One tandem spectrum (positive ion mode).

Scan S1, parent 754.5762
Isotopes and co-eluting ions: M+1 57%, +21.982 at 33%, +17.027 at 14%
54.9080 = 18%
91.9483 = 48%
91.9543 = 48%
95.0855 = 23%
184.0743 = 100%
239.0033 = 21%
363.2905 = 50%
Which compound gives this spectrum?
Best ion formula, uncertain: C43H81NO7P+. (p = 0.51). RT 13.7 min. Energy setting: 27.5.
Peak formulas, by exact mass: 363.2905 C23H39O3+ | 184.0743 C5H15NO4P+ | 95.0855 C7H11+

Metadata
Organism: Mus musculus
MS platform: Thermo Q Exactive Orbitrap
Run details: treatment: dimethyl fumarate; material: blood plasma; medium: linoleic acid-enriched diet; diet: LA; sample source: Plasma
Project: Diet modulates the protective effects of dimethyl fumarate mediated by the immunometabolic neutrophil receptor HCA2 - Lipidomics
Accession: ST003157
